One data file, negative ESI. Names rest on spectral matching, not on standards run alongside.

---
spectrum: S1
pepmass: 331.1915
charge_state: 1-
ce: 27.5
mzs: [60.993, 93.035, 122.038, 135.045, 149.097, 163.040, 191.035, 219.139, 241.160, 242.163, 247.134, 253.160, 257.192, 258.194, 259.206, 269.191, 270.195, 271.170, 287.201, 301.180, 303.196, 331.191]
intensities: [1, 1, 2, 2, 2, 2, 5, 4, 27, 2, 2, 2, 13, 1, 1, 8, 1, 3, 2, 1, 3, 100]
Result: The ion is C20H27O4-. (p = 1.00).
Peak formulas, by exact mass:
- 60.993: CHO3-
- 135.045: C8H7O2- (C12H20O2 lost)
- 149.097: C10H13O- (C10H14O3 lost)
- 163.040: C9H7O3- (C11H20O lost)
- 191.035: C10H7O4- (C10H20 lost)
- 219.139: C14H19O2- (C6H8O2 lost)
- 241.160: C17H21O- (C3H6O3 lost)
- 253.160: C18H21O- (C2H6O3 lost)
- 257.192: C18H25O- (C2H2O3 lost)
- 269.191: C19H25O- (CH2O3 lost)
- 271.170: C18H23O2- (C2H4O2 lost)
- 331.191: precursor

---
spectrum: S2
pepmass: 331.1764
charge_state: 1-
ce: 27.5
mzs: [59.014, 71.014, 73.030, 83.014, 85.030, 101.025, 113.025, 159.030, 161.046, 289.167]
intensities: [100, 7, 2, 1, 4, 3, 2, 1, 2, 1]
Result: Likely formula C16H28O7 ([M-H]-, ion C16H27O7-). (p = 0.97).
Peak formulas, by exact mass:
- 59.014: C2H3O2-
- 71.014: C3H3O2-

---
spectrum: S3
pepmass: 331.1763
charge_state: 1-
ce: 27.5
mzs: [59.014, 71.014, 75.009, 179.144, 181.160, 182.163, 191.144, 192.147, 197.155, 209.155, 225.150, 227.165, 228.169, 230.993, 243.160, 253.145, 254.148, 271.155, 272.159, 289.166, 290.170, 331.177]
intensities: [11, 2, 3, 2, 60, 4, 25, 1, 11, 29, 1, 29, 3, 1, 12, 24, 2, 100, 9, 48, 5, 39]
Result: The ion is C16H27O7-. (p = 1.00).
Peak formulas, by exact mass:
- 59.014: C2H3O2-
- 181.160: C12H21O- (C4H6O6 lost)
- 191.144: C13H19O- (C3H8O6 lost)
- 197.155: C12H21O2- (C4H6O5 lost)
- 209.155: C13H21O2- (C3H6O5 lost)
- 227.165: C13H23O3- (C3H4O4 lost)
- 243.160: C13H23O4- (C3H4O3 lost)
- 253.145: C14H21O4- (C2H6O3 lost)
- 271.155: C14H23O5- (C2H4O2 lost)
- 289.166: C14H25O6- (C2H2O lost)
- 331.177: precursor

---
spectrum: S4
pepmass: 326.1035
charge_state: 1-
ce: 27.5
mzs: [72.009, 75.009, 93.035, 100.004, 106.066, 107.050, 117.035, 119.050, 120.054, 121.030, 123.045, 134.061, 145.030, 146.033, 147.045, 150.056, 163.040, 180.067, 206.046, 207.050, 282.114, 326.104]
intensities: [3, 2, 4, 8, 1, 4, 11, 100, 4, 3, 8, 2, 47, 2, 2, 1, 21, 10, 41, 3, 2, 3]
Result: Tentative: N-Coumaroyltyrosine (C18H17NO5, [M-H]-), O=C(C=Cc1ccc(O)cc1)NC(Cc1ccc(O)cc1)C(=O)O, or a close isomer. Compound class: Organic acids and derivatives / Carboxylic acids and derivatives. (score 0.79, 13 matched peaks).
Peak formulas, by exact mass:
- 72.009: C2H2NO2-
- 93.035: C6H5O-
- 100.004: C3H2NO3-
- 107.050: C7H7O-
- 117.035: C8H5O-
- 119.050: C8H7O-
- 134.061: C8H8NO- (C10H8O4 lost)
- 145.030: C9H5O2- (C9H11NO3 lost)
- 147.045: C9H7O2- (C9H9NO3 lost)
- 163.040: C9H7O3- (C9H9NO2 lost)
- 180.067: C9H10NO3- (C9H6O2 lost)
- 206.046: C10H8NO4- (C8H8O lost)
- 282.114: C17H16NO3- (CO2 lost)
- 326.104: precursor

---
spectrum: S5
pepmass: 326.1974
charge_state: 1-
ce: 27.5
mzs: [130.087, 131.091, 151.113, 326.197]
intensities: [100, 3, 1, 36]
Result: Likely formula C17H29NO5 ([M-H]-, ion C17H28NO5-). Likely class: Carboxylic acids and derivatives. (p = 0.90).
Peak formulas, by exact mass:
- 130.087: C6H12NO2- (C11H16O3 lost)
- 326.197: precursor

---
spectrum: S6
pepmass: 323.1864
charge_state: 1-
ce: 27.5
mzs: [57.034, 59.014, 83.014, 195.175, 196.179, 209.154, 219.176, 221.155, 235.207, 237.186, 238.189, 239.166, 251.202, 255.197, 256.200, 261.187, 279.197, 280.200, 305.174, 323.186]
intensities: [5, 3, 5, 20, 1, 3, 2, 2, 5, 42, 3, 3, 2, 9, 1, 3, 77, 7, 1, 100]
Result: The ion is C18H27O5-. (p = 1.00).
Peak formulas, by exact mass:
- 57.034: C3H5O-
- 59.014: C2H3O2-
- 83.014: C4H3O2-
- 195.175: C13H23O- (C5H4O4 lost)
- 235.207: C16H27O- (C2O4 lost)
- 237.186: C15H25O2- (C3H2O3 lost)
- 261.187: C17H25O2- (CH2O3 lost)
- 279.197: C17H27O3- (CO2 lost)
- 323.186: precursor

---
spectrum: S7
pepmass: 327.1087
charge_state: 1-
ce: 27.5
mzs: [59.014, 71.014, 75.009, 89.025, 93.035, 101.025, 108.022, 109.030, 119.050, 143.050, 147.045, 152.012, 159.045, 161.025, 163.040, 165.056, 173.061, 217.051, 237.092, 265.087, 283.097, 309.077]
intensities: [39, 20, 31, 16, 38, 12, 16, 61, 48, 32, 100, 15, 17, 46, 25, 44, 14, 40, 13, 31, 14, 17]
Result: Likely formula C15H20O8 ([M-H]-, ion C15H19O8-). (p = 0.92).
Peak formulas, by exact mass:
- 59.014: C2H3O2-
- 71.014: C3H3O2-
- 75.009: C2H3O3-
- 89.025: C3H5O3-
- 93.035: C6H5O-
- 101.025: C4H5O3-
- 108.022: C6H4O2-•
- 109.030: C6H5O2-
- 119.050: C8H7O-
- 143.050: C10H7O- (C5H12O7 lost)
- 147.045: C9H7O2- (C6H12O6 lost)
- 152.012: C7H4O4-•
- 159.045: C10H7O2- (C5H12O6 lost)
- 161.025: C9H5O3- (C6H14O5 lost)
- 163.040: C9H7O3- (C6H12O5 lost)
- 165.056: C9H9O3- (C6H10O5 lost)
- 173.061: C11H9O2- (C4H10O6 lost)
- 217.051: C12H9O4- (C3H10O4 lost)

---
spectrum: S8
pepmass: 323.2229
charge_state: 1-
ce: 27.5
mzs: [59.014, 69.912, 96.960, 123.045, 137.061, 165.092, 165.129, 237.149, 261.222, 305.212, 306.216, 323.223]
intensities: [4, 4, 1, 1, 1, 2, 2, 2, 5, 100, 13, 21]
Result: The ion is C19H31O4-. (p = 1.00).
Peak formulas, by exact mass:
- 59.014: C2H3O2-
- 305.212: C19H29O3- (H2O lost)
- 323.223: precursor

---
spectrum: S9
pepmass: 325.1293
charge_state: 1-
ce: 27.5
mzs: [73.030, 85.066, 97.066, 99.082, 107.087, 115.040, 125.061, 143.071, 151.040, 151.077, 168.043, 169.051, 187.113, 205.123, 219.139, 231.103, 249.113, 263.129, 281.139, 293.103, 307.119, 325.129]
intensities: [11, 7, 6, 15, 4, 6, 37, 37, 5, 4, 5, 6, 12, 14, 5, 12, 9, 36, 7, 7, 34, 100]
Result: Likely formula C16H22O7 ([M-H]-, ion C16H21O7-). (p = 1.00).
Peak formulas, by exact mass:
- 73.030: C3H5O2-
- 85.066: C5H9O-
- 97.066: C6H9O-
- 99.082: C6H11O-
- 107.087: C8H11-
- 115.040: C5H7O3-
- 125.061: C7H9O2-
- 143.071: C7H11O3- (C9H10O4 lost)
- 151.040: C8H7O3- (C8H14O4 lost)
- 151.077: C9H11O2- (C7H10O5 lost)
- 168.043: C8H8O4-•
- 169.051: C8H9O4- (C8H12O3 lost)
- 187.113: C13H15O- (C3H6O6 lost)
- 205.123: C13H17O2- (C3H4O5 lost)
- 219.139: C14H19O2- (C2H2O5 lost)
- 231.103: C14H15O3- (C2H6O4 lost)
- 263.129: C15H19O4- (CH2O3 lost)
- 281.139: C15H21O5- (CO2 lost)
- 307.119: C16H19O6- (H2O lost)
- 325.129: precursor

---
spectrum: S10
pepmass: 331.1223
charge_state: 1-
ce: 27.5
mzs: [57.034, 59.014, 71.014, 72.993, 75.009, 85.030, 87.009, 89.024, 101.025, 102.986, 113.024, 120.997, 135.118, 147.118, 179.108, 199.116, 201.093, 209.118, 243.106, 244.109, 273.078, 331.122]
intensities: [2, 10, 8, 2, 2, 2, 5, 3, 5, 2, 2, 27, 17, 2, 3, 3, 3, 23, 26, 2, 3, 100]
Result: The ion is C15H23O6S-. (p = 1.00).
Peak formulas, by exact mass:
- 57.034: C3H5O-
- 59.014: C2H3O2-
- 71.014: C3H3O2-
- 72.993: C2HO3-
- 75.009: C2H3O3-
- 85.030: C4H5O2-
- 87.009: C3H3O3-
- 89.024: C3H5O3-
- 101.025: C4H5O3-
- 102.986: C3H3O2S-
- 113.024: C5H5O3-
- 120.997: C3H5O3S-
- 135.118: C10H15- (C5H8O6S lost)
- 147.118: C11H15- (C4H8O6S lost)
- 179.108: C11H15O2- (C4H8O4S lost)
- 199.116: C11H19OS- (C4H4O5 lost)
- 201.093: C13H13O2- (C2H10O4S lost)
- 209.118: C12H17O3- (C3H6O3S lost)
- 243.106: C12H19O3S- (C3H4O3 lost)
- 331.122: precursor

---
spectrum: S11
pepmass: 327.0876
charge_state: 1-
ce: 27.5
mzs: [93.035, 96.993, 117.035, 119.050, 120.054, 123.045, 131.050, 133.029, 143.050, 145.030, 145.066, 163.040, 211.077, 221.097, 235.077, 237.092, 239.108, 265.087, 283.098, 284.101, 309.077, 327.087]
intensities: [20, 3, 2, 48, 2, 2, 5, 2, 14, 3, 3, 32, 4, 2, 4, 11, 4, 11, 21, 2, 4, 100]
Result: The ion is C18H15O6-. (p = 1.00).
Peak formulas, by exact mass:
- 93.035: C6H5O-
- 96.993: C4HO3-
- 117.035: C8H5O-
- 119.050: C8H7O-
- 131.050: C9H7O- (C9H8O5 lost)
- 133.029: C8H5O2- (C10H10O4 lost)
- 143.050: C10H7O- (C8H8O5 lost)
- 145.030: C9H5O2- (C9H10O4 lost)
- 145.066: C10H9O- (C8H6O5 lost)
- 163.040: C9H7O3- (C9H8O3 lost)
- 211.077: C14H11O2- (C4H4O4 lost)
- 235.077: C16H11O2- (C2H4O4 lost)
- 237.092: C16H13O2- (C2H2O4 lost)
- 239.108: C16H15O2- (C2O4 lost)
- 283.098: C17H15O4- (CO2 lost)
- 309.077: C18H13O5- (H2O lost)
- 327.087: precursor

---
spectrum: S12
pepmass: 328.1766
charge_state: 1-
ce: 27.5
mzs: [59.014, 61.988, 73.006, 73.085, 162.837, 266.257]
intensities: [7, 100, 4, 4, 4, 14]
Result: The ion is C16H26NO6-. (p = 0.97).
Peak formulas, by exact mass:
- 59.014: C2H3O2-

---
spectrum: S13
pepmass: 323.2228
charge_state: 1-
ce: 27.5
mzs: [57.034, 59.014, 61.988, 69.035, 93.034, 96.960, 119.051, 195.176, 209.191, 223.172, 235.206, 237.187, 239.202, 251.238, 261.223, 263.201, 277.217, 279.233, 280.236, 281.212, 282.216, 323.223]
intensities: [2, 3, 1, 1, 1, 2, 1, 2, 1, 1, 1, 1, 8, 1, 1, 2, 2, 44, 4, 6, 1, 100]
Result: The ion is C19H31O4-. (p = 1.00).
Peak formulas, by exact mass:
- 57.034: C3H5O-
- 59.014: C2H3O2-
- 195.176: C13H23O- (C6H8O3 lost)
- 239.202: C15H27O2- (C4H4O2 lost)
- 263.201: C17H27O2- (C2H4O2 lost)
- 279.233: C18H31O2- (CO2 lost)
- 281.212: C17H29O3- (C2H2O lost)
- 323.223: precursor

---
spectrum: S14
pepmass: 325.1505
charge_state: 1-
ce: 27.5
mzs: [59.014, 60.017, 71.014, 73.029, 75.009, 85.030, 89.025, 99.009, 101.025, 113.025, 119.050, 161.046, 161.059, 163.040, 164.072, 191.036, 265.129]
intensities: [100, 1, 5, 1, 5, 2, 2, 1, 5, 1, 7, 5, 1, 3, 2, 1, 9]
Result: The ion is C13H25O9-. (p = 1.00).
Peak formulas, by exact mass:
- 59.014: C2H3O2-
- 71.014: C3H3O2-
- 75.009: C2H3O3-
- 101.025: C4H5O3-
- 119.050: C8H7O-
- 161.046: C6H9O5- (C7H16O4 lost)

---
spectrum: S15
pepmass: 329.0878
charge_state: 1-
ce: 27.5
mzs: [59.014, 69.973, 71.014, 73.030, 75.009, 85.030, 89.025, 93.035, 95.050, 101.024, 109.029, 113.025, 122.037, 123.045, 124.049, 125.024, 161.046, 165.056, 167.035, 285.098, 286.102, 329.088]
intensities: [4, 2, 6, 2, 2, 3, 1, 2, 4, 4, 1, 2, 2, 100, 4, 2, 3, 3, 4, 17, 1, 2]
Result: Likely formula C14H18O9 ([M-H]-, ion C14H17O9-). Likely class: Organooxygen compounds. (p = 0.99).
Peak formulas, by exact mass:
- 59.014: C2H3O2-
- 71.014: C3H3O2-
- 123.045: C7H7O2-
- 285.098: C13H17O7- (CO2 lost)
- 329.088: precursor

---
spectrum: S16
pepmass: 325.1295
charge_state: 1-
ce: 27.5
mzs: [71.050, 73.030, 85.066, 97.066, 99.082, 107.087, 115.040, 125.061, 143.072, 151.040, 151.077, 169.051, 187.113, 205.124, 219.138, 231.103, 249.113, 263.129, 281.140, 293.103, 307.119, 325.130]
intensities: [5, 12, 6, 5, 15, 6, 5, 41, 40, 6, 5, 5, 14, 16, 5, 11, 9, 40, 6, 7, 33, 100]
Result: Likely formula C16H22O7 ([M-H]-, ion C16H21O7-). (p = 1.00).
Peak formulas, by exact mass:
- 71.050: C4H7O-
- 73.030: C3H5O2-
- 85.066: C5H9O-
- 97.066: C6H9O-
- 99.082: C6H11O-
- 107.087: C8H11-
- 115.040: C5H7O3-
- 125.061: C7H9O2-
- 143.072: C7H11O3- (C9H10O4 lost)
- 151.040: C8H7O3- (C8H14O4 lost)
- 151.077: C9H11O2- (C7H10O5 lost)
- 169.051: C8H9O4- (C8H12O3 lost)
- 187.113: C13H15O- (C3H6O6 lost)
- 205.124: C13H17O2- (C3H4O5 lost)
- 231.103: C14H15O3- (C2H6O4 lost)
- 249.113: C14H17O4- (C2H4O3 lost)
- 263.129: C15H19O4- (CH2O3 lost)
- 281.140: C15H21O5- (CO2 lost)
- 293.103: C15H17O6- (CH4O lost)
- 307.119: C16H19O6- (H2O lost)
- 325.130: precursor

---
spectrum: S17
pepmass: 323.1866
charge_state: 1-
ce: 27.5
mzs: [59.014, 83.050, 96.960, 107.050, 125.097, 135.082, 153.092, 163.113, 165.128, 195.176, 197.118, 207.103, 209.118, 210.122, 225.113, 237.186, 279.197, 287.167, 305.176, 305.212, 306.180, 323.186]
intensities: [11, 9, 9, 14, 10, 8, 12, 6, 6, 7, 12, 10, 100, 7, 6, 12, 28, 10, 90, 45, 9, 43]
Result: The ion is C18H27O5-. (p = 1.00).
Peak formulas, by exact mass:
- 59.014: C2H3O2-
- 83.050: C5H7O-
- 107.050: C7H7O-
- 125.097: C8H13O- (C10H14O4 lost)
- 135.082: C9H11O- (C9H16O4 lost)
- 153.092: C9H13O2- (C9H14O3 lost)
- 163.113: C11H15O- (C7H12O4 lost)
- 165.128: C11H17O- (C7H10O4 lost)
- 195.176: C13H23O- (C5H4O4 lost)
- 207.103: C12H15O3- (C6H12O2 lost)
- 209.118: C12H17O3- (C6H10O2 lost)
- 237.186: C15H25O2- (C3H2O3 lost)
- 279.197: C17H27O3- (CO2 lost)
- 323.186: precursor

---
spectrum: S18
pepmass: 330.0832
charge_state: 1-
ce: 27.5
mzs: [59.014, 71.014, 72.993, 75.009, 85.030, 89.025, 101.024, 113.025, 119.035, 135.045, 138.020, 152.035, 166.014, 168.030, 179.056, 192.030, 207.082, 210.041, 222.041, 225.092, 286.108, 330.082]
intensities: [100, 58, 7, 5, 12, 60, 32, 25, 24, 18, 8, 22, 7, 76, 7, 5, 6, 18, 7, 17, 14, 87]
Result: Likely formula C13H17NO9 ([M-H]-, ion C13H16NO9-). (p = 0.98).
Peak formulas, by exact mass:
- 59.014: C2H3O2-
- 71.014: C3H3O2-
- 72.993: C2HO3-
- 75.009: C2H3O3-
- 85.030: C4H5O2-
- 89.025: C3H5O3-
- 101.024: C4H5O3-
- 113.025: C5H5O3-
- 119.035: C4H7O4-
- 135.045: C8H7O2- (C5H9NO7 lost)
- 138.020: C6H4NO3- (C7H12O6 lost)
- 152.035: C7H6NO3- (C6H10O6 lost)
- 166.014: C7H4NO4- (C6H12O5 lost)
- 168.030: C7H6NO4- (C6H10O5 lost)
- 179.056: C6H11O6- (C7H5NO3 lost)
- 192.030: C9H6NO4- (C4H10O5 lost)
- 210.041: C9H8NO5- (C4H8O4 lost)
- 222.041: C10H8NO5- (C3H8O4 lost)
- 330.082: precursor
Structure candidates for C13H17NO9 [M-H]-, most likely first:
- O=[N+]([O-])c1ccc(O)c(COC2OC(CO)C(O)C(O)C2O)c1 (in silico), p=0.15
- not listed, p=0.85

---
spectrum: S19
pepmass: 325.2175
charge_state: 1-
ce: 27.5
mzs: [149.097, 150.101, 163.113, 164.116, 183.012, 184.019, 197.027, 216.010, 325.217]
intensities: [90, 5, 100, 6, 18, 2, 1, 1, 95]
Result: Likely formula C22H30O2 ([M-H]-, ion C22H29O2-). (p = 1.00).
Peak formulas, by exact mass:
- 149.097: C10H13O- (C12H16O lost)
- 163.113: C11H15O- (C11H14O lost)
- 325.217: precursor
Structure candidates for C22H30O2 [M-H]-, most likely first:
- Cc1cc(Cc2cc(C)cc(C(C)(C)C)c2O)c(O)c(C(C)C)c1, p=0.19
- Cc1cc(Cc2cccc(C(C)(C)C)c2O)c(O)c(C(C)(C)C)c1, p=0.05
- Cc1cc(Cc2cc(C(C)(C)C)ccc2O)c(O)c(C(C)(C)C)c1, p=0.04
- Cc1cc(O)c(C(C)C)cc1Cc1cc(C(C)(C)C)c(O)cc1C, p=0.03
- Cc1cc(C(C)(C)C)cc(Cc2cc(C(C)(C)C)ccc2O)c1O (in silico), p=0.03
- not listed, p=0.66

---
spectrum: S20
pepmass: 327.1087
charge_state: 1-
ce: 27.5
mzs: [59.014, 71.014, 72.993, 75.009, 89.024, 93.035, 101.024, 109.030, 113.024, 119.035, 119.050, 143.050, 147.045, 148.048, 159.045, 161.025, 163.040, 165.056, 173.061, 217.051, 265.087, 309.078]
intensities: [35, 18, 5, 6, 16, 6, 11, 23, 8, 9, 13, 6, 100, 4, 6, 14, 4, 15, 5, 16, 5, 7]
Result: Likely formula C15H20O8 ([M-H]-, ion C15H19O8-). (p = 0.95).
Peak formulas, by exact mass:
- 59.014: C2H3O2-
- 71.014: C3H3O2-
- 72.993: C2HO3-
- 75.009: C2H3O3-
- 89.024: C3H5O3-
- 93.035: C6H5O-
- 101.024: C4H5O3-
- 109.030: C6H5O2-
- 113.024: C5H5O3-
- 119.035: C4H7O4-
- 119.050: C8H7O-
- 143.050: C10H7O- (C5H12O7 lost)
- 147.045: C9H7O2- (C6H12O6 lost)
- 159.045: C10H7O2- (C5H12O6 lost)
- 161.025: C9H5O3- (C6H14O5 lost)
- 163.040: C9H7O3- (C6H12O5 lost)
- 165.056: C9H9O3- (C6H10O5 lost)
- 173.061: C11H9O2- (C4H10O6 lost)
- 217.051: C12H9O4- (C3H10O4 lost)
Structure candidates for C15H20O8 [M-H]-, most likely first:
- O=C(O)C(Cc1ccccc1)OC1OC(CO)C(O)C(O)C1O (in silico), p=0.22
- not listed, p=0.78

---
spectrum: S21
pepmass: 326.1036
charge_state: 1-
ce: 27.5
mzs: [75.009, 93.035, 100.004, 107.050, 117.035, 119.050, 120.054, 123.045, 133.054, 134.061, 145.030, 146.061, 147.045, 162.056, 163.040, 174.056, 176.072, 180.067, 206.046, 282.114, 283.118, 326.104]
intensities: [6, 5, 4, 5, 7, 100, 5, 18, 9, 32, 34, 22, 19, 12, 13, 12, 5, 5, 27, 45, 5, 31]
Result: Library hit: N-Coumaroyltyrosine; C18H17NO5; [M-H]-; O=C(C=Cc1ccc(O)cc1)NC(Cc1ccc(O)cc1)C(=O)O. Compound class: Organic acids and derivatives / Carboxylic acids and derivatives.
Peak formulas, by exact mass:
- 93.035: C6H5O-
- 100.004: C3H2NO3-
- 107.050: C7H7O-
- 117.035: C8H5O-
- 119.050: C8H7O-
- 134.061: C8H8NO- (C10H8O4 lost)
- 145.030: C9H5O2- (C9H11NO3 lost)
- 146.061: C9H8NO- (C9H8O4 lost)
- 147.045: C9H7O2- (C9H9NO3 lost)
- 162.056: C9H8NO2- (C9H8O3 lost)
- 163.040: C9H7O3- (C9H9NO2 lost)
- 174.056: C10H8NO2- (C8H8O3 lost)
- 176.072: C10H10NO2- (C8H6O3 lost)
- 180.067: C9H10NO3- (C9H6O2 lost)
- 206.046: C10H8NO4- (C8H8O lost)
- 282.114: C17H16NO3- (CO2 lost)
- 326.104: precursor

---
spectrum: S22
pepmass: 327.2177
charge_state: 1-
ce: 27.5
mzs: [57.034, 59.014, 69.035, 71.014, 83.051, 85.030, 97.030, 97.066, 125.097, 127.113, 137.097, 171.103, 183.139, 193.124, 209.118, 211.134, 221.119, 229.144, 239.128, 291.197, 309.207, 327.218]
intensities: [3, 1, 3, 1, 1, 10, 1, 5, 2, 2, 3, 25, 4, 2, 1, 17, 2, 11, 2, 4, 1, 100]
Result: [M-H]- of FA 18:2;O3, C18H32O5; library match, given at the level the spectrum supports. Class: fatty acid. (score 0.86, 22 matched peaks).
Peak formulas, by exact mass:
- 57.034: C3H5O-
- 71.014: C3H3O2-
- 85.030: C4H5O2-
- 97.030: C5H5O2-
- 97.066: C6H9O-
- 127.113: C8H15O-
- 171.103: C9H15O3- (C9H16O2 lost)
- 183.139: C11H19O2- (C7H12O3 lost)
- 193.124: C12H17O2- (C6H14O3 lost)
- 209.118: C12H17O3- (C6H14O2 lost)
- 211.134: C12H19O3- (C6H12O2 lost)
- 291.197: C18H27O3- (2 H2O lost)
- 327.218: precursor

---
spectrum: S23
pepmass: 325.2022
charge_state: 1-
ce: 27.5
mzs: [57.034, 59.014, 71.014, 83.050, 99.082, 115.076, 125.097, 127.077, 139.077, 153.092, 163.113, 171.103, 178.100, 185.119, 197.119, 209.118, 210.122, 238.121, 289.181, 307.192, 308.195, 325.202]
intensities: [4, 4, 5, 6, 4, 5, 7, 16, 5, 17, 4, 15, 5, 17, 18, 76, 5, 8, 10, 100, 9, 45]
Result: The ion is C18H29O5-. (p = 1.00).
Peak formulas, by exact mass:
- 57.034: C3H5O-
- 71.014: C3H3O2-
- 83.050: C5H7O-
- 115.076: C6H11O2-
- 125.097: C8H13O-
- 127.077: C7H11O2- (C11H18O3 lost)
- 139.077: C8H11O2- (C10H18O3 lost)
- 153.092: C9H13O2- (C9H16O3 lost)
- 163.113: C11H15O- (C7H14O4 lost)
- 171.103: C9H15O3- (C9H14O2 lost)
- 185.119: C10H17O3- (C8H12O2 lost)
- 197.119: C11H17O3- (C7H12O2 lost)
- 209.118: C12H17O3- (C6H12O2 lost)
- 307.192: C18H27O4- (H2O lost)
- 325.202: precursor

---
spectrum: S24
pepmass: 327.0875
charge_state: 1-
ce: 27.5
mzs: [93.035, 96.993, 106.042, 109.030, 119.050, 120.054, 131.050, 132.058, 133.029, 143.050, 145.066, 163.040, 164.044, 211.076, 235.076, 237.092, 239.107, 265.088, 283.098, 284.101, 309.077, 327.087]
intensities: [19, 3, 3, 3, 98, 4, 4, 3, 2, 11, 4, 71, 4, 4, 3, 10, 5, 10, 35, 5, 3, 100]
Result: The ion is C18H15O6-. (p = 1.00).
Peak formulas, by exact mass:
- 93.035: C6H5O-
- 119.050: C8H7O-
- 143.050: C10H7O- (C8H8O5 lost)
- 145.066: C10H9O- (C8H6O5 lost)
- 163.040: C9H7O3- (C9H8O3 lost)
- 237.092: C16H13O2- (C2H2O4 lost)
- 265.088: C17H13O3- (CH2O3 lost)
- 283.098: C17H15O4- (CO2 lost)
- 327.087: precursor

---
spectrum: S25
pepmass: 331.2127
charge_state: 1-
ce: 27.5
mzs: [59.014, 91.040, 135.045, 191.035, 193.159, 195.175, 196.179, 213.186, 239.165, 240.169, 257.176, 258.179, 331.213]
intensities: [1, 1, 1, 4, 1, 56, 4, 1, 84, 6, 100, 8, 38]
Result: The ion is C17H31O6-. (p = 1.00).
Peak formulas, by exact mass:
- 195.175: C13H23O- (C4H8O5 lost)
- 239.165: C14H23O3- (C3H8O3 lost)
- 257.176: C14H25O4- (C3H6O2 lost)
- 331.213: precursor

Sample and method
Organism listed for the study: Nephrolepis auriculata
Instrument: Q Exactive
Study: Reference metabolome of Nephrolepis auriculata, several tissues, redundant spectra removed
